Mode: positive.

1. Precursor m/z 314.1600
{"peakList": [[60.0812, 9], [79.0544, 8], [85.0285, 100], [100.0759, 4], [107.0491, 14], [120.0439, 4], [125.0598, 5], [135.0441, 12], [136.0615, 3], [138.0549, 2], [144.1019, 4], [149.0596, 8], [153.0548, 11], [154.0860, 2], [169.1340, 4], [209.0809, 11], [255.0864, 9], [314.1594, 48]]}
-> Ion formula C15H24NO6+; adduct and structure open. Class: Fatty Acyls. Confidence 1.00. Elutes at 1.0 min.
Annotated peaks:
- 314.1594 precursor
- 255.0864 C12H15O6+ (C3H9N lost)
- 209.0809 C11H13O4+
- 153.0548 C8H9O3+
- 149.0596 C9H9O2+
- 135.0441 C8H7O2+
- 125.0598 C7H9O2+
- 120.0439 C7H6NO+
- 107.0491 C7H7O+
- 85.0285 C4H5O2+
- 79.0544 C6H7+
- 60.0812 C3H10N+

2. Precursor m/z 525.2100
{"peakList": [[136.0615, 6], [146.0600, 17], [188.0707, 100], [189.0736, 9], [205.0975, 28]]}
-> No annotation. Elutes at 1.0 min.

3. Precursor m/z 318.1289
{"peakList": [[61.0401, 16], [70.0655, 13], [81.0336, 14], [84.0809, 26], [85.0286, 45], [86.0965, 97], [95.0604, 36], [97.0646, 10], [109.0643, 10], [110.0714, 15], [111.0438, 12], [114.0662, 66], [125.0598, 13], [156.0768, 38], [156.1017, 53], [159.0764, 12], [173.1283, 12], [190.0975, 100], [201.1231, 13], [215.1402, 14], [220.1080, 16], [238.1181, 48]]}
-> Level 4: C12H19N3O7 | [M+H]+. Elutes at 1.0 min.
Annotated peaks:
- 238.1181 C11H16N3O3+ (CH4O4 lost)
- 220.1080 C11H14N3O2+ (CH6O5 lost)
- 201.1231 C9H17N2O3+
- 190.0975 C10H12N3O+
- 173.1283 C8H17N2O2+
- 159.0764 C6H11N2O3+
- 156.1017 C8H14NO2+
- 156.0768 C6H10N3O2+
- 125.0598 C7H9O2+
- 114.0662 C4H8N3O+
- 111.0438 C6H7O2+
- 110.0714 C5H8N3+
- 109.0643 C7H9O+
- 95.0604 C5H7N2+
- 86.0965 C5H12N+
- 85.0286 C4H5O2+
- 84.0809 C5H10N+
- 81.0336 C5H5O+
- 70.0655 C4H8N+

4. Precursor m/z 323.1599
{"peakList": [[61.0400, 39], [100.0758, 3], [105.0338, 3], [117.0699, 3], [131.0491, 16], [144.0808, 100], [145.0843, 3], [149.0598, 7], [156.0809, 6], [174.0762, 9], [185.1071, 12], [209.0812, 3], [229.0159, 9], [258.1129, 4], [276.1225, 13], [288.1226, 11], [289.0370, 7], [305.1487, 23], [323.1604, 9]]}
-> Ion C16H23N2O5+, likely [M+H]+ of C16H22N2O5; structure open. Confidence 0.93. Elutes at 1.1 min.
Annotated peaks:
- 323.1604 precursor
- 305.1487 C16H21N2O4+ (H2O lost)
- 288.1226 C16H18NO4+ (H2O + NH3 lost)
- 276.1225 C15H18NO4+ (CH5NO lost)
- 258.1129 C15H16NO3+ (CH7NO2 lost)
- 185.1071 C12H13N2+
- 174.0762 C7H12NO4+
- 156.0809 C11H10N+
- 149.0598 C9H9O2+
- 144.0808 C10H10N+
- 131.0491 C9H7O+

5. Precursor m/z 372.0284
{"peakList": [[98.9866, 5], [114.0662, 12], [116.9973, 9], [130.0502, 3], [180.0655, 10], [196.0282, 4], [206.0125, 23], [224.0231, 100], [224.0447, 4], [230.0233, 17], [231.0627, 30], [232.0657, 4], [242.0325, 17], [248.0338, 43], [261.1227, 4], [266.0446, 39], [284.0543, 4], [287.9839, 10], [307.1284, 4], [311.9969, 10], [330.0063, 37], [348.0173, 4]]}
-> Unassigned. Elutes at 1.1 min.

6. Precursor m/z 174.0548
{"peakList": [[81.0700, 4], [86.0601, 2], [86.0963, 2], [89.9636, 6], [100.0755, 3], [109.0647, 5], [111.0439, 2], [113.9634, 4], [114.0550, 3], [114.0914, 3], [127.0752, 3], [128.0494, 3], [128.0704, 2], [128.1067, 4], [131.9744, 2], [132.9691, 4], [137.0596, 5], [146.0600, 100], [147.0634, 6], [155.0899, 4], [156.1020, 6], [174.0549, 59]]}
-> Ion C10H8NO2+, likely [M+H]+ of C10H7NO2; structure open. Confidence 0.99. Elutes at 1.1 min.
Ranked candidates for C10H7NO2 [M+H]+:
- 2-quinolinecarboxylic acid, O=C(O)c1ccc2ccccc2n1: 25%
- other: 75%
Annotated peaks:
- 174.0549 precursor
- 146.0600 C9H8NO+ (CO lost)

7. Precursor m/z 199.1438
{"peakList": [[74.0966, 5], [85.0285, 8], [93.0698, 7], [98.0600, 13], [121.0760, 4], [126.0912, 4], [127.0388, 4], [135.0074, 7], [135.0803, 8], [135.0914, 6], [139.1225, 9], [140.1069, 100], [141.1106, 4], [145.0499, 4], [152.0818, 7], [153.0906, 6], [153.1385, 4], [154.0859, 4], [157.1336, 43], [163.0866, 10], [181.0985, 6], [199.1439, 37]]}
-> Ion formula C10H19N2O2+; adduct and structure open. Confidence 0.99. Elutes at 1.1 min.
Annotated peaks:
- 199.1439 precursor
- 157.1336 C8H17N2O+ (C2H2O lost)
- 154.0859 C8H12NO2+ (C2H7N lost)
- 153.1385 C9H17N2+ (CH2O2 lost)
- 153.0906 C9H13O2+ (CH6N2 lost)
- 140.1069 C8H14NO+ (C2H5NO lost)
- 139.1225 C8H15N2+ (C2H4O2 lost)
- 135.0914 C8H11N2+ (C2H8O2 lost)
- 135.0803 C9H11O+ (CH8N2O lost)
- 98.0600 C5H8NO+
- 93.0698 C7H9+
- 85.0285 C4H5O2+
- 74.0966 C4H12N+

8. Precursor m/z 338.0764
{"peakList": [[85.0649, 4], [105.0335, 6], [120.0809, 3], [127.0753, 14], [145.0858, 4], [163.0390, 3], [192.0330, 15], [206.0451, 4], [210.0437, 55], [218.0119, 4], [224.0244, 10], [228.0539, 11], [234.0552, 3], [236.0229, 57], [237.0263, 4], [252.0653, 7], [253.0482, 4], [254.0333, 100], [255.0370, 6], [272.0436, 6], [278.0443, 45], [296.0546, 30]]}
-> No annotation. Elutes at 1.3 min.

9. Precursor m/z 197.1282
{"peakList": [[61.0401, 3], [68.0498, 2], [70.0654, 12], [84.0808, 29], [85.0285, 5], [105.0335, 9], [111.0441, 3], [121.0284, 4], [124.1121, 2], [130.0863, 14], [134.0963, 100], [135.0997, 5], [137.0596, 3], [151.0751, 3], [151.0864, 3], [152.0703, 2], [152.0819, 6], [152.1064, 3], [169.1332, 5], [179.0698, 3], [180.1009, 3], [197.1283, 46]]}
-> Ion formula C10H17N2O2+; adduct and structure open. Class: Carboxylic acids and derivatives. Confidence 1.00. Elutes at 1.3 min.
Annotated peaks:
- 197.1283 precursor
- 169.1332 C9H17N2O+ (CO lost)
- 134.0963 C9H12N+ (CH5NO2 lost)
- 130.0863 C6H12NO2+ (C4H5N lost)
- 105.0335 C7H5O+ (C3H12N2O lost)
- 85.0285 C4H5O2+
- 84.0808 C5H10N+
- 70.0654 C4H8N+

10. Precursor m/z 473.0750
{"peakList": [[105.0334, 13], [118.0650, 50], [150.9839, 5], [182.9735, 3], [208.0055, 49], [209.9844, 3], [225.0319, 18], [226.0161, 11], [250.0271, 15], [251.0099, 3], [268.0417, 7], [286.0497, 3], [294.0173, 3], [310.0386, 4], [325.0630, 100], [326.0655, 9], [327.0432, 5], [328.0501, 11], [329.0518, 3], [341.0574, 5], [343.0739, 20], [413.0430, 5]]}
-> Unknown. Elutes at 1.3 min.

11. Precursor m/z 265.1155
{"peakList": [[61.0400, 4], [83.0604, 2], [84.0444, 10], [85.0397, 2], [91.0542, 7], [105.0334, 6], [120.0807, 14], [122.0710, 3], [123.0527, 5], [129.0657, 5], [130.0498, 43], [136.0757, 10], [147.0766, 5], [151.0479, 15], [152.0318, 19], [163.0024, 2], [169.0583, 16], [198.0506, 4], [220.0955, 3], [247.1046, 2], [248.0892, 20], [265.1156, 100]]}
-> Ion C11H18N2NaO4+, likely [M+Na]+ of C11H18N2O4; structure open. Class: Carboxylic acids and derivatives. Confidence 0.99. Elutes at 1.4 min.
Ranked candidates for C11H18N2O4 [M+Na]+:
- 5-amino-2-(hex-2-enoylamino)-5-oxopentanoic acid, CCCC=CC(=O)NC(CCC(N)=O)C(=O)O (in silico): 11%
- other: 89%
Annotated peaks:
- 265.1156 precursor
- 248.0892 C11H15NNaO4+ (NH3 lost)
- 247.1046 C11H16N2NaO3+ (H2O lost)
- 169.0583 C5H10N2NaO3+ (C6H8O lost)
- 152.0318 C5H7NNaO3+
- 151.0479 C5H8N2NaO2+
- 147.0766 C5H11N2O3+
- 136.0757 C8H10NO+
- 130.0498 C5H8NO3+
- 129.0657 C5H9N2O2+
- 123.0527 C4H8N2NaO+
- 120.0807 C8H10N+
- 105.0334 C7H5O+
- 91.0542 C7H7+
- 85.0397 C3H5N2O+
- 84.0444 C4H6NO+
- 83.0604 C4H7N2+

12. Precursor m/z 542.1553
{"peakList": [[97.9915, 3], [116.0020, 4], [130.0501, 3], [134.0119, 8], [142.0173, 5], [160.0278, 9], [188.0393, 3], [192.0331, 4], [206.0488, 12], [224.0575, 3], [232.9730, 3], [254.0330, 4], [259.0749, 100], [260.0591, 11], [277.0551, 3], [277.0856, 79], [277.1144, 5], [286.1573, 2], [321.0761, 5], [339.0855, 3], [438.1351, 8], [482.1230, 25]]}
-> Unassigned. Elutes at 1.5 min.

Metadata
Organism or sample type: Homo sapiens
Acquired on: Q Exactive
Study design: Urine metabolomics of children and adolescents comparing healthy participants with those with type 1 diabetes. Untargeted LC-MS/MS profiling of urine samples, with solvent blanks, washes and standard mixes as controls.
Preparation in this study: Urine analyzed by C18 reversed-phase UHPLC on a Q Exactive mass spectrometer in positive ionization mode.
Method: C18 RP-UHPLC positive mode, Q Exactive
Clinical group: type 1 diabetes
Material: urine
Title: SEED Grants - - Urine
Tags: GNPS, Urine, SEED Grants, Metabolomics
